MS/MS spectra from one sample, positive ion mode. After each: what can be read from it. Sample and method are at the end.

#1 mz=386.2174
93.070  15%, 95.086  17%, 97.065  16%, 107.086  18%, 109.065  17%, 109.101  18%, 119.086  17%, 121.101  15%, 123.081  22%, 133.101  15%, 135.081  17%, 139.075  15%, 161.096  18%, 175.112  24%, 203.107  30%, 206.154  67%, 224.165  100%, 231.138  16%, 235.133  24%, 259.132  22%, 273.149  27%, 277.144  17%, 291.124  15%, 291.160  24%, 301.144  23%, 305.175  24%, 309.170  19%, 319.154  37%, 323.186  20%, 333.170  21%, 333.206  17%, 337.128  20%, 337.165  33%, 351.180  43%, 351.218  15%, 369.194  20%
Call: Ion formula C19H32NO7+; adduct and structure open. Eluted at 8.0 min.
Fragment ions: 93.070 C7H9+ | 95.086 C7H11+ | 97.065 C6H9O+ | 107.086 C8H11+ | 109.065 C7H9O+ | 109.101 C8H13+ | 119.086 C9H11+ | 121.101 C9H13+ | 123.081 C8H11O+ | 133.101 C10H13+ | 135.081 C9H11O+ | 139.075 C8H11O2+ | 161.096 C11H13O+ | 175.112 C12H15O+ | 203.107 C13H15O2+ | 206.154 C13H20NO+ | 224.165 C13H22NO2+ | 235.133 C14H19O3+ | 259.132 C16H19O3+ | 273.149 C17H21O3+ | 277.144 C16H21O4+ | 291.124 C16H19O5+ loss of C3H13NO2 | 291.160 C17H23O4+ loss of C2H9NO3 | 301.144 C18H21O4+ loss of CH11NO3 | 305.175 C18H25O4+ loss of CH7NO3 | 309.170 C17H25O5+ loss of C2H7NO2 | 319.154 C18H23O5+ loss of CH9NO2 | 323.186 C18H27O5+ loss of CH5NO2 | 333.170 C19H25O5+ loss of 2 H2O + NH3 | 337.165 C18H25O6+ loss of CH7NO | 351.180 C19H27O6+ loss of H2O + NH3

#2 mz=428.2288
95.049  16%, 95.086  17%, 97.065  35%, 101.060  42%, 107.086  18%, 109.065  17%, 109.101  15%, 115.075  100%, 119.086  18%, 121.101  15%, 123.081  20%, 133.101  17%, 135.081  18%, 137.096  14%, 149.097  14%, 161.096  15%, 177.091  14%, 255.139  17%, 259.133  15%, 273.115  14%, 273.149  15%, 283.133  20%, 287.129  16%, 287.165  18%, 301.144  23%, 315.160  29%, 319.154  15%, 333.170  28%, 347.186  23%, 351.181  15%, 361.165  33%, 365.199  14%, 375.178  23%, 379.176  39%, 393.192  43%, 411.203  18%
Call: Ion C21H34NO8+, likely [M+NH4]+ of C21H30O8; structure open. Eluted at 8.1 min.
Fragment ions: 95.049 C6H7O+ | 95.086 C7H11+ | 97.065 C6H9O+ | 101.060 C5H9O2+ | 107.086 C8H11+ | 109.065 C7H9O+ | 109.101 C8H13+ | 115.075 C6H11O2+ | 119.086 C9H11+ | 121.101 C9H13+ | 123.081 C8H11O+ | 133.101 C10H13+ | 135.081 C9H11O+ | 137.096 C9H13O+ | 149.097 C10H13O+ | 161.096 C11H13O+ | 177.091 C11H13O2+ | 283.133 C18H19O3+ | 287.165 C18H23O3+ | 301.144 C18H21O4+ | 315.160 C19H23O4+ | 319.154 C18H23O5+ | 333.170 C19H25O5+ loss of C2H9NO3 | 347.186 C20H27O5+ loss of CH7NO3 | 351.181 C19H27O6+ loss of C2H7NO2 | 361.165 C20H25O6+ loss of CH9NO2 | 379.176 C20H27O7+ loss of CH7NO | 393.192 C21H29O7+ loss of H2O + NH3 | 411.203 C21H31O8+ loss of NH3

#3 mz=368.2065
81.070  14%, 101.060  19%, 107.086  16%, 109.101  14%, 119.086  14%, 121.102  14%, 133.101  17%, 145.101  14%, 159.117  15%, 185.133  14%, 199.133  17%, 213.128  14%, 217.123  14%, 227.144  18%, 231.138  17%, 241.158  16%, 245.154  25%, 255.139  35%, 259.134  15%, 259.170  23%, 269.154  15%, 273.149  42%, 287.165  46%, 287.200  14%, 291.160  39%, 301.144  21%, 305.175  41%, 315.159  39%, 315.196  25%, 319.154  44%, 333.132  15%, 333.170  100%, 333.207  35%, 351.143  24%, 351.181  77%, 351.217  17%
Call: Ion C19H30NO6+, likely [M+NH4]+ of C19H26O6; structure open. Eluted at 7.9 min.
Fragment ions: 81.070 C6H9+ | 101.060 C5H9O2+ | 107.086 C8H11+ | 109.101 C8H13+ | 119.086 C9H11+ | 121.102 C9H13+ | 133.101 C10H13+ | 145.101 C11H13+ | 159.117 C12H15+ | 185.133 C14H17+ | 199.133 C11H19O3+ | 217.123 C14H17O2+ | 227.144 C16H19O+ | 231.138 C15H19O2+ | 241.158 C17H21O+ | 245.154 C16H21O2+ | 255.139 C17H19O2+ | 259.134 C16H19O3+ | 259.170 C17H23O2+ | 269.154 C18H21O2+ loss of CH9NO4 | 273.149 C17H21O3+ loss of C2H9NO3 | 287.165 C18H23O3+ loss of CH7NO3 | 291.160 C17H23O4+ loss of C2H7NO2 | 301.144 C18H21O4+ loss of CH9NO2 | 305.175 C18H25O4+ loss of CH5NO2 | 315.159 C19H23O4+ loss of 2 H2O + NH3 | 319.154 C18H23O5+ loss of CH7NO | 333.170 C19H25O5+ loss of H2O + NH3 | 351.181 C19H27O6+ loss of NH3

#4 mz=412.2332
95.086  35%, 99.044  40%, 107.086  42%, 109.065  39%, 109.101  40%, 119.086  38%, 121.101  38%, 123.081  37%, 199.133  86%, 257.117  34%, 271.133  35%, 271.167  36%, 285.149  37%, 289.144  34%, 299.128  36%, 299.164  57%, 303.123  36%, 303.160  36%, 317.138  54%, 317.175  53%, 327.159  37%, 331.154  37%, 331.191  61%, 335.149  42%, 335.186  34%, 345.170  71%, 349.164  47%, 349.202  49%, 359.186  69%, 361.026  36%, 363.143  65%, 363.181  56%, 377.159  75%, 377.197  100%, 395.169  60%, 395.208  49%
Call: Ion C21H34NO7+, likely [M+NH4]+ of C21H30O7; structure open. Eluted at 8.0 min.
Fragment ions: 95.086 C7H11+ | 99.044 C5H7O2+ | 107.086 C8H11+ | 109.065 C7H9O+ | 109.101 C8H13+ | 119.086 C9H11+ | 121.101 C9H13+ | 123.081 C8H11O+ | 199.133 C11H19O3+ | 285.149 C18H21O3+ | 299.128 C18H19O4+ | 299.164 C19H23O3+ | 303.160 C18H23O4+ | 317.138 C18H21O5+ loss of C3H13NO2 | 317.175 C19H25O4+ loss of C2H9NO3 | 327.159 C20H23O4+ loss of CH11NO3 | 331.154 C19H23O5+ loss of C2H11NO2 | 331.191 C20H27O4+ loss of CH7NO3 | 335.149 C18H23O6+ loss of C3H11NO | 335.186 C19H27O5+ loss of C2H7NO2 | 345.170 C20H25O5+ loss of CH9NO2 | 349.164 C19H25O6+ loss of C2H9NO | 349.202 C20H29O5+ loss of CH5NO2 | 359.186 C21H27O5+ loss of 2 H2O + NH3 | 363.181 C20H27O6+ loss of CH7NO | 377.197 C21H29O6+ loss of H2O + NH3 | 395.208 C21H31O7+ loss of NH3

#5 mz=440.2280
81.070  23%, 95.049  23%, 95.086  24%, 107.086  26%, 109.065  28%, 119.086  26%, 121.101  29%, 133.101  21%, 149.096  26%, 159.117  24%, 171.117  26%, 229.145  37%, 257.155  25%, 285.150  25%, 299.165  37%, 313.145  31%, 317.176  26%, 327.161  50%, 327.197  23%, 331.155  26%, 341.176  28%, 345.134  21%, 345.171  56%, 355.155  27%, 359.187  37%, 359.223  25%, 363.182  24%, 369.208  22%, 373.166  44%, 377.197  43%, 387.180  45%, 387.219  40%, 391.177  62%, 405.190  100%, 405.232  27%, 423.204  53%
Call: Ion C22H34NO8+, likely [M+NH4]+ of C22H30O8; structure open. Eluted at 7.9 min.
Fragment ions: 81.070 C6H9+ | 95.049 C6H7O+ | 95.086 C7H11+ | 107.086 C8H11+ | 109.065 C7H9O+ | 119.086 C9H11+ | 121.101 C9H13+ | 133.101 C10H13+ | 149.096 C10H13O+ | 159.117 C12H15+ | 171.117 C13H15+ | 229.145 C12H21O4+ | 257.155 C17H21O2+ | 299.165 C19H23O3+ | 313.145 C19H21O4+ | 317.176 C19H25O4+ | 327.161 C20H23O4+ | 331.155 C19H23O5+ | 341.176 C21H25O4+ loss of CH9NO4 | 345.134 C19H21O6+ loss of C3H13NO2 | 345.171 C20H25O5+ loss of C2H9NO3 | 355.155 C21H23O5+ loss of CH11NO3 | 359.187 C21H27O5+ loss of CH7NO3 | 373.166 C21H25O6+ loss of CH9NO2 | 377.197 C21H29O6+ loss of CH5NO2 | 387.180 C22H27O6+ loss of 2 H2O + NH3 | 391.177 C21H27O7+ loss of CH7NO | 405.190 C22H29O7+ loss of H2O + NH3

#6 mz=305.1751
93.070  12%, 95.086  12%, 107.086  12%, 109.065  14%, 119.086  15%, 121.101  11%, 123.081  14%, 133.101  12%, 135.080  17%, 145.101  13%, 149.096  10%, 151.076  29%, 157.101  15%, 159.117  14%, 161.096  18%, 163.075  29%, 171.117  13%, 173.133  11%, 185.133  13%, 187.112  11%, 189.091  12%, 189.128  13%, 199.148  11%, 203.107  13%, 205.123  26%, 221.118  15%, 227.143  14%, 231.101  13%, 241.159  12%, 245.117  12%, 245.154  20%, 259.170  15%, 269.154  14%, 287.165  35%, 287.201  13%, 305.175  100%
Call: Ion formula C18H25O4+; adduct and structure open. Eluted at 8.1 min.
Fragment ions: 93.070 C7H9+ | 95.086 C7H11+ | 107.086 C8H11+ | 109.065 C7H9O+ | 119.086 C9H11+ | 121.101 C9H13+ | 123.081 C8H11O+ | 133.101 C10H13+ | 135.080 C9H11O+ | 145.101 C11H13+ | 149.096 C10H13O+ | 151.076 C9H11O2+ | 157.101 C12H13+ | 159.117 C12H15+ | 161.096 C11H13O+ | 163.075 C10H11O2+ | 171.117 C13H15+ | 173.133 C13H17+ | 185.133 C14H17+ | 187.112 C13H15O+ | 189.091 C12H13O2+ | 189.128 C13H17O+ | 199.148 C15H19+ | 203.107 C13H15O2+ | 205.123 C13H17O2+ | 221.118 C13H17O3+ loss of C5H8O | 227.143 C16H19O+ loss of C2H6O3 | 231.101 C14H15O3+ loss of C4H10O | 241.159 C17H21O+ loss of CH2O2 + H2O | 245.117 C15H17O3+ loss of C3H8O | 245.154 C16H21O2+ loss of C2H4O2 | 259.170 C17H23O2+ loss of CH2O2 | 269.154 C18H21O2+ loss of 2 H2O | 287.165 C18H23O3+ loss of H2O | 305.175 C18H25O4+ precursor

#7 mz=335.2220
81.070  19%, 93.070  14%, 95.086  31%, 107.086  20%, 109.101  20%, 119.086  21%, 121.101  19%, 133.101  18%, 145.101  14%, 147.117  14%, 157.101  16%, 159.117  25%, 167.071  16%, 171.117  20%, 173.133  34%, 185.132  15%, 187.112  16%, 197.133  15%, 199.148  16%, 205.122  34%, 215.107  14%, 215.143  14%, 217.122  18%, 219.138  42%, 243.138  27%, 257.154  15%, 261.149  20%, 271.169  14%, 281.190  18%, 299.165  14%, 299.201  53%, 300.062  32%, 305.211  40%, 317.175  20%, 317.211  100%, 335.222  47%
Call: Ion formula C20H31O4+; adduct and structure open. Eluted at 8.1 min.
Fragment ions: 81.070 C6H9+ | 93.070 C7H9+ | 95.086 C7H11+ | 107.086 C8H11+ | 109.101 C8H13+ | 119.086 C9H11+ | 121.101 C9H13+ | 133.101 C10H13+ | 145.101 C11H13+ | 147.117 C11H15+ | 157.101 C12H13+ | 159.117 C12H15+ | 167.071 C9H11O3+ | 171.117 C13H15+ | 173.133 C13H17+ | 185.132 C14H17+ | 187.112 C13H15O+ | 199.148 C15H19+ | 205.122 C13H17O2+ | 215.143 C15H19O+ | 217.122 C14H17O2+ | 219.138 C14H19O2+ | 257.154 C17H21O2+ loss of C3H10O2 | 261.149 C16H21O3+ loss of C4H10O | 271.169 C18H23O2+ loss of C2H8O2 | 281.190 C20H25O+ loss of 3 H2O | 299.201 C20H27O2+ loss of 2 H2O | 305.211 C19H29O3+ loss of CH2O | 317.211 C20H29O3+ loss of H2O | 335.222 C20H31O4+ precursor

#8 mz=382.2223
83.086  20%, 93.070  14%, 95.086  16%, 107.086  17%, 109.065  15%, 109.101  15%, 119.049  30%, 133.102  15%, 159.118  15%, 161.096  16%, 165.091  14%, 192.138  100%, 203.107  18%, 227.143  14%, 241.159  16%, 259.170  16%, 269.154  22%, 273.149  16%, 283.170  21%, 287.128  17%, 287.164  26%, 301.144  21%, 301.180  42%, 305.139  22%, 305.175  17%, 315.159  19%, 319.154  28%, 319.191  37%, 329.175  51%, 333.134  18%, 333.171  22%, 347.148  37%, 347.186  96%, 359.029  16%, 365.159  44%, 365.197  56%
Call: Ion formula C20H32NO6+; adduct and structure open. Eluted at 7.9 min.
Fragment ions: 83.086 C6H11+ | 93.070 C7H9+ | 95.086 C7H11+ | 107.086 C8H11+ | 109.065 C7H9O+ | 109.101 C8H13+ | 119.049 C8H7O+ | 133.102 C10H13+ | 159.118 C12H15+ | 161.096 C11H13O+ | 165.091 C10H13O2+ | 192.138 C12H18NO+ | 203.107 C13H15O2+ | 241.159 C17H21O+ | 259.170 C17H23O2+ | 269.154 C18H21O2+ | 273.149 C17H21O3+ | 283.170 C19H23O2+ loss of CH9NO4 | 287.128 C17H19O4+ loss of C3H13NO2 | 287.164 C18H23O3+ loss of C2H9NO3 | 301.144 C18H21O4+ loss of C2H11NO2 | 301.180 C19H25O3+ loss of CH7NO3 | 305.139 C17H21O5+ loss of C3H11NO | 305.175 C18H25O4+ loss of C2H7NO2 | 315.159 C19H23O4+ loss of CH9NO2 | 319.154 C18H23O5+ loss of C2H9NO | 319.191 C19H27O4+ loss of CH5NO2 | 329.175 C20H25O4+ loss of 2 H2O + NH3 | 333.171 C19H25O5+ loss of CH7NO | 347.186 C20H27O5+ loss of H2O + NH3 | 365.197 C20H29O6+ loss of NH3

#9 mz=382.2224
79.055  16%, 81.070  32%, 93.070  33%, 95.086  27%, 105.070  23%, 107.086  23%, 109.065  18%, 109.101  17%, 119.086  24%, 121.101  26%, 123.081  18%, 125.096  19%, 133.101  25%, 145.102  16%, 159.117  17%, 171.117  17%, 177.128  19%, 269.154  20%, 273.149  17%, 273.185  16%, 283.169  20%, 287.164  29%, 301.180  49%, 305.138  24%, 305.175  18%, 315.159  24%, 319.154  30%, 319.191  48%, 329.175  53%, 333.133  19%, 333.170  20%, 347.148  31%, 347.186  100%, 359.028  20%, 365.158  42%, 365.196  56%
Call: Ion C20H32NO6+, likely [M+NH4]+ of C20H28O6; structure open. Eluted at 8.0 min.
Fragment ions: 79.055 C6H7+ | 81.070 C6H9+ | 93.070 C7H9+ | 95.086 C7H11+ | 105.070 C8H9+ | 107.086 C8H11+ | 109.065 C7H9O+ | 109.101 C8H13+ | 119.086 C9H11+ | 121.101 C9H13+ | 123.081 C8H11O+ | 125.096 C8H13O+ | 133.101 C10H13+ | 145.102 C11H13+ | 159.117 C12H15+ | 171.117 C13H15+ | 177.128 C12H17O+ | 269.154 C18H21O2+ | 273.149 C17H21O3+ | 273.185 C18H25O2+ | 283.169 C19H23O2+ loss of CH9NO4 | 287.164 C18H23O3+ loss of C2H9NO3 | 301.180 C19H25O3+ loss of CH7NO3 | 305.138 C17H21O5+ loss of C3H11NO | 305.175 C18H25O4+ loss of C2H7NO2 | 315.159 C19H23O4+ loss of CH9NO2 | 319.154 C18H23O5+ loss of C2H9NO | 319.191 C19H27O4+ loss of CH5NO2 | 329.175 C20H25O4+ loss of 2 H2O + NH3 | 333.170 C19H25O5+ loss of CH7NO | 347.186 C20H27O5+ loss of H2O + NH3 | 365.196 C20H29O6+ loss of NH3

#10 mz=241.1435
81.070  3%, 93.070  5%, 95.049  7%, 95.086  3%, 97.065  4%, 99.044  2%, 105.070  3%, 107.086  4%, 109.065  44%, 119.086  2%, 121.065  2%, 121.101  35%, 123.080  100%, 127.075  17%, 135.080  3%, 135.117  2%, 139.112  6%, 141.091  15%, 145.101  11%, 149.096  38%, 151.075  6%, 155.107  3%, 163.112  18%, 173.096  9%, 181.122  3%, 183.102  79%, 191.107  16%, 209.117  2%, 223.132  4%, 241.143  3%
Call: Ion formula C13H21O4+; adduct and structure open. Eluted at 7.9 min.
Fragment ions: 93.070 C7H9+ | 95.049 C6H7O+ | 97.065 C6H9O+ | 109.065 C7H9O+ | 121.101 C9H13+ | 123.080 C8H11O+ | 127.075 C7H11O2+ | 139.112 C9H15O+ | 141.091 C8H13O2+ | 145.101 C11H13+ loss of C2H8O4 | 149.096 C10H13O+ loss of C3H8O3 | 151.075 C9H11O2+ loss of C4H10O2 | 163.112 C11H15O+ loss of C2H6O3 | 173.096 C12H13O+ loss of CH8O3 | 183.102 C10H15O3+ loss of C3H6O | 191.107 C12H15O2+ loss of CH6O2 | 241.143 C13H21O4+ precursor

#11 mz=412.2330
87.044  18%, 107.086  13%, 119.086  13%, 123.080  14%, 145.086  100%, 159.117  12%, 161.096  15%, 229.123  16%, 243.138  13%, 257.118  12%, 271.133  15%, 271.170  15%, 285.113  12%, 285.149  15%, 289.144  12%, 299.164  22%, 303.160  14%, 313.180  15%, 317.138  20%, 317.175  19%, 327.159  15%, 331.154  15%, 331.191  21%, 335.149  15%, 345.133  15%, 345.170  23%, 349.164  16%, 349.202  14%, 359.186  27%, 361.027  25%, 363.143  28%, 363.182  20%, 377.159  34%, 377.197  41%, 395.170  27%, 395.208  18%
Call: Ion C21H34NO7+, likely [M+NH4]+ of C21H30O7; structure open. Eluted at 7.9 min.
Fragment ions: 87.044 C4H7O2+ | 107.086 C8H11+ | 119.086 C9H11+ | 123.080 C8H11O+ | 145.086 C7H13O3+ | 159.117 C12H15+ | 161.096 C11H13O+ | 271.170 C18H23O2+ | 285.149 C18H21O3+ | 299.164 C19H23O3+ | 303.160 C18H23O4+ | 313.180 C20H25O3+ loss of CH9NO4 | 317.138 C18H21O5+ loss of C3H13NO2 | 317.175 C19H25O4+ loss of C2H9NO3 | 327.159 C20H23O4+ loss of CH11NO3 | 331.154 C19H23O5+ loss of C2H11NO2 | 331.191 C20H27O4+ loss of CH7NO3 | 335.149 C18H23O6+ loss of C3H11NO | 345.170 C20H25O5+ loss of CH9NO2 | 349.164 C19H25O6+ loss of C2H9NO | 349.202 C20H29O5+ loss of CH5NO2 | 359.186 C21H27O5+ loss of 2 H2O + NH3 | 363.182 C20H27O6+ loss of CH7NO | 377.197 C21H29O6+ loss of H2O + NH3 | 395.208 C21H31O7+ loss of NH3

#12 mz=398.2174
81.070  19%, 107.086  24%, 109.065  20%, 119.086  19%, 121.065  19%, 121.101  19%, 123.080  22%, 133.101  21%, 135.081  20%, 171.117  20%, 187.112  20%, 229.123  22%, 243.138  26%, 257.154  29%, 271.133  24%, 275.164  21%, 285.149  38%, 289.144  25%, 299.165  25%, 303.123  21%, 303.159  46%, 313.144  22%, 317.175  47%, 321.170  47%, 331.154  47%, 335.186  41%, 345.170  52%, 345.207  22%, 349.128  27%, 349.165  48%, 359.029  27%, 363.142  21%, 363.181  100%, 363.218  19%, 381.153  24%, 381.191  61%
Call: Ion C20H32NO7+, likely [M+NH4]+ of C20H28O7; structure open. Eluted at 7.9 min.
Fragment ions: 81.070 C6H9+ | 107.086 C8H11+ | 109.065 C7H9O+ | 119.086 C9H11+ | 121.065 C8H9O+ | 121.101 C9H13+ | 123.080 C8H11O+ | 133.101 C10H13+ | 135.081 C9H11O+ | 171.117 C13H15+ | 187.112 C13H15O+ | 257.154 C17H21O2+ | 271.133 C17H19O3+ | 275.164 C17H23O3+ | 285.149 C18H21O3+ | 289.144 C17H21O4+ | 299.165 C19H23O3+ loss of CH9NO4 | 303.123 C17H19O5+ loss of C3H13NO2 | 303.159 C18H23O4+ loss of C2H9NO3 | 313.144 C19H21O4+ loss of CH11NO3 | 317.175 C19H25O4+ loss of CH7NO3 | 321.170 C18H25O5+ loss of C2H7NO2 | 331.154 C19H23O5+ loss of CH9NO2 | 335.186 C19H27O5+ loss of CH5NO2 | 345.170 C20H25O5+ loss of 2 H2O + NH3 | 349.165 C19H25O6+ loss of CH7NO | 363.181 C20H27O6+ loss of H2O + NH3 | 381.191 C20H29O7+ loss of NH3

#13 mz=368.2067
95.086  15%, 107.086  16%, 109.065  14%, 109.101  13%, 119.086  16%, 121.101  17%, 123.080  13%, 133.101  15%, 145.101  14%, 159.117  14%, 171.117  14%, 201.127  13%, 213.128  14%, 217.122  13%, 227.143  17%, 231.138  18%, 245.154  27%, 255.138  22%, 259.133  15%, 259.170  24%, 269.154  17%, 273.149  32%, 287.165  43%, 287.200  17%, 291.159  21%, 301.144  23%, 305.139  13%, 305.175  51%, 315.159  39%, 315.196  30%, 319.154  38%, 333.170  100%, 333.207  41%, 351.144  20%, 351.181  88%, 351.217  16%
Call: Ion C19H30NO6+, likely [M+NH4]+ of C19H26O6; structure open. Eluted at 8.0 min.
Fragment ions: 95.086 C7H11+ | 107.086 C8H11+ | 109.065 C7H9O+ | 109.101 C8H13+ | 119.086 C9H11+ | 121.101 C9H13+ | 123.080 C8H11O+ | 133.101 C10H13+ | 145.101 C11H13+ | 159.117 C12H15+ | 171.117 C13H15+ | 201.127 C14H17O+ | 217.122 C14H17O2+ | 227.143 C16H19O+ | 231.138 C15H19O2+ | 245.154 C16H21O2+ | 255.138 C17H19O2+ | 259.133 C16H19O3+ | 259.170 C17H23O2+ | 269.154 C18H21O2+ loss of CH9NO4 | 273.149 C17H21O3+ loss of C2H9NO3 | 287.165 C18H23O3+ loss of CH7NO3 | 291.159 C17H23O4+ loss of C2H7NO2 | 301.144 C18H21O4+ loss of CH9NO2 | 305.139 C17H21O5+ loss of C2H9NO | 305.175 C18H25O4+ loss of CH5NO2 | 315.159 C19H23O4+ loss of 2 H2O + NH3 | 319.154 C18H23O5+ loss of CH7NO | 333.170 C19H25O5+ loss of H2O + NH3 | 351.181 C19H27O6+ loss of NH3

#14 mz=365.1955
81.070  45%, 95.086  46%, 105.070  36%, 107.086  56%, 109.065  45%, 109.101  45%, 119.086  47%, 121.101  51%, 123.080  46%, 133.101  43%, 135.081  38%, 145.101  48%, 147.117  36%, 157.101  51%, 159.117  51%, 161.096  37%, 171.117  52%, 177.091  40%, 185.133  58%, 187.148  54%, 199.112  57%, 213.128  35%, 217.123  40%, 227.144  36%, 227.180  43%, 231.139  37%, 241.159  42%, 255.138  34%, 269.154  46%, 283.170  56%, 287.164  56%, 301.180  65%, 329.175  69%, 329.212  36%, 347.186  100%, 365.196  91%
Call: Ion formula C20H29O6+; adduct and structure open. Eluted at 7.9 min.
Fragment ions: 81.070 C6H9+ | 95.086 C7H11+ | 105.070 C8H9+ | 107.086 C8H11+ | 109.065 C7H9O+ | 109.101 C8H13+ | 119.086 C9H11+ | 121.101 C9H13+ | 123.080 C8H11O+ | 133.101 C10H13+ | 135.081 C9H11O+ | 145.101 C11H13+ | 147.117 C11H15+ | 157.101 C12H13+ | 159.117 C12H15+ | 161.096 C11H13O+ | 171.117 C13H15+ | 177.091 C11H13O2+ | 185.133 C14H17+ | 187.148 C14H19+ | 199.112 C14H15O+ | 213.128 C15H17O+ | 217.123 C14H17O2+ | 227.144 C16H19O+ | 227.180 C17H23+ | 231.139 C15H19O2+ | 241.159 C17H21O+ | 255.138 C17H19O2+ | 269.154 C18H21O2+ loss of C2H8O4 | 283.170 C19H23O2+ loss of CH6O4 | 287.164 C18H23O3+ loss of C2H6O3 | 301.180 C19H25O3+ loss of CH2O2 + H2O | 329.175 C20H25O4+ loss of 2 H2O | 347.186 C20H27O5+ loss of H2O | 365.196 C20H29O6+ precursor

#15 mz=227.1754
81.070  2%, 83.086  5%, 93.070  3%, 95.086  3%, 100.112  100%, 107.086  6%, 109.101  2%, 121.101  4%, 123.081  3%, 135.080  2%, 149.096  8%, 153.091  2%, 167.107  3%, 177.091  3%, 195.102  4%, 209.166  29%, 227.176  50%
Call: Ion formula C12H23N2O2+; adduct and structure open. Eluted at 8.0 min.
Fragment ions: 83.086 C6H11+ | 100.112 C6H14N+ | 107.086 C8H11+ | 149.096 C10H13O+ loss of C2H10N2O | 209.166 C12H21N2O+ loss of H2O | 227.176 C12H23N2O2+ precursor

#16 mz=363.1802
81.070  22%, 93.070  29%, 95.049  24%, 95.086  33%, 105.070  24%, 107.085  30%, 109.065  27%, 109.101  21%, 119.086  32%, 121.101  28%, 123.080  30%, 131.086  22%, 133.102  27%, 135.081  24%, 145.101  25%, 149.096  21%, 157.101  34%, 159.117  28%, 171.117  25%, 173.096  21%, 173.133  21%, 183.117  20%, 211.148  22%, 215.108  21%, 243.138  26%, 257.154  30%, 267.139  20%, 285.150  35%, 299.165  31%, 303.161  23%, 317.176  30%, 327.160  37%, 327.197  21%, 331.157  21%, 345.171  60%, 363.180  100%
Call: Ion formula C20H27O6+; adduct and structure open. Eluted at 7.9 min.
Fragment ions: 81.070 C6H9+ | 93.070 C7H9+ | 95.049 C6H7O+ | 95.086 C7H11+ | 105.070 C8H9+ | 107.085 C8H11+ | 109.065 C7H9O+ | 109.101 C8H13+ | 119.086 C9H11+ | 121.101 C9H13+ | 123.080 C8H11O+ | 131.086 C10H11+ | 133.102 C10H13+ | 135.081 C9H11O+ | 145.101 C11H13+ | 149.096 C10H13O+ | 157.101 C12H13+ | 159.117 C12H15+ | 171.117 C13H15+ | 173.096 C12H13O+ | 173.133 C13H17+ | 183.117 C14H15+ | 211.148 C16H19+ | 215.108 C14H15O2+ | 243.138 C16H19O2+ | 257.154 C17H21O2+ | 267.139 C18H19O2+ loss of C2H8O4 | 285.150 C18H21O3+ loss of C2H6O3 | 299.165 C19H23O3+ loss of CH2O2 + H2O | 303.161 C18H23O4+ loss of C2H4O2 | 317.176 C19H25O4+ loss of CH2O2 | 327.160 C20H23O4+ loss of 2 H2O | 345.171 C20H25O5+ loss of H2O | 363.180 C20H27O6+ precursor

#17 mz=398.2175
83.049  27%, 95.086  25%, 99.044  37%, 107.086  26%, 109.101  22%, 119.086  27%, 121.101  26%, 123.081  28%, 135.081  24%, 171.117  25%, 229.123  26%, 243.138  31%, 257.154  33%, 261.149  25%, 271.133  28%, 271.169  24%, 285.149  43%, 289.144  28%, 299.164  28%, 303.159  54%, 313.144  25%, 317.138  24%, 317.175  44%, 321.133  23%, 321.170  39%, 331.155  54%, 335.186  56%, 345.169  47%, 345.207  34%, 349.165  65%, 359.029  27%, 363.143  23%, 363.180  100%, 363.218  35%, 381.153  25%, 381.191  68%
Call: Ion C20H32NO7+, likely [M+NH4]+ of C20H28O7; structure open. Eluted at 8.1 min.
Fragment ions: 83.049 C5H7O+ | 95.086 C7H11+ | 99.044 C5H7O2+ | 107.086 C8H11+ | 109.101 C8H13+ | 119.086 C9H11+ | 121.101 C9H13+ | 123.081 C8H11O+ | 135.081 C9H11O+ | 171.117 C13H15+ | 257.154 C17H21O2+ | 261.149 C16H21O3+ | 271.133 C17H19O3+ | 271.169 C18H23O2+ | 285.149 C18H21O3+ | 289.144 C17H21O4+ | 299.164 C19H23O3+ loss of CH9NO4 | 303.159 C18H23O4+ loss of C2H9NO3 | 313.144 C19H21O4+ loss of CH11NO3 | 317.138 C18H21O5+ loss of C2H11NO2 | 317.175 C19H25O4+ loss of CH7NO3 | 321.133 C17H21O6+ loss of C3H11NO | 321.170 C18H25O5+ loss of C2H7NO2 | 331.155 C19H23O5+ loss of CH9NO2 | 335.186 C19H27O5+ loss of CH5NO2 | 345.169 C20H25O5+ loss of 2 H2O + NH3 | 349.165 C19H25O6+ loss of CH7NO | 363.180 C20H27O6+ loss of H2O + NH3 | 381.191 C20H29O7+ loss of NH3

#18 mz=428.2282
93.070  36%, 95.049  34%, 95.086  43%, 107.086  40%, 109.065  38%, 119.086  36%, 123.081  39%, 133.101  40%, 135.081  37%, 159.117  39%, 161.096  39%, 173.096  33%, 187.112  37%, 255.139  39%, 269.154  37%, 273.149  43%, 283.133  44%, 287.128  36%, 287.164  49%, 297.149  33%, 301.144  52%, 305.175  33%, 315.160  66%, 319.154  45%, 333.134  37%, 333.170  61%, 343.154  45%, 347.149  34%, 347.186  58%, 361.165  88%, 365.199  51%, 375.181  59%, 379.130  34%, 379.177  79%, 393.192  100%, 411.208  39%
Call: Ion C21H34NO8+, likely [M+NH4]+ of C21H30O8; structure open. Eluted at 7.9 min.
Fragment ions: 93.070 C7H9+ | 95.049 C6H7O+ | 95.086 C7H11+ | 107.086 C8H11+ | 109.065 C7H9O+ | 119.086 C9H11+ | 123.081 C8H11O+ | 133.101 C10H13+ | 135.081 C9H11O+ | 159.117 C12H15+ | 161.096 C11H13O+ | 173.096 C12H13O+ | 187.112 C13H15O+ | 269.154 C18H21O2+ | 283.133 C18H19O3+ | 287.164 C18H23O3+ | 297.149 C19H21O3+ | 301.144 C18H21O4+ | 305.175 C18H25O4+ | 315.160 C19H23O4+ | 319.154 C18H23O5+ | 333.134 C18H21O6+ loss of C3H13NO2 | 333.170 C19H25O5+ loss of C2H9NO3 | 343.154 C20H23O5+ loss of CH11NO3 | 347.149 C19H23O6+ loss of C2H11NO2 | 347.186 C20H27O5+ loss of CH7NO3 | 361.165 C20H25O6+ loss of CH9NO2 | 375.181 C21H27O6+ loss of 2 H2O + NH3 | 393.192 C21H29O7+ loss of H2O + NH3

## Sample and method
Source given for the study: environmental samples
Acquired on: Q Exactive
Study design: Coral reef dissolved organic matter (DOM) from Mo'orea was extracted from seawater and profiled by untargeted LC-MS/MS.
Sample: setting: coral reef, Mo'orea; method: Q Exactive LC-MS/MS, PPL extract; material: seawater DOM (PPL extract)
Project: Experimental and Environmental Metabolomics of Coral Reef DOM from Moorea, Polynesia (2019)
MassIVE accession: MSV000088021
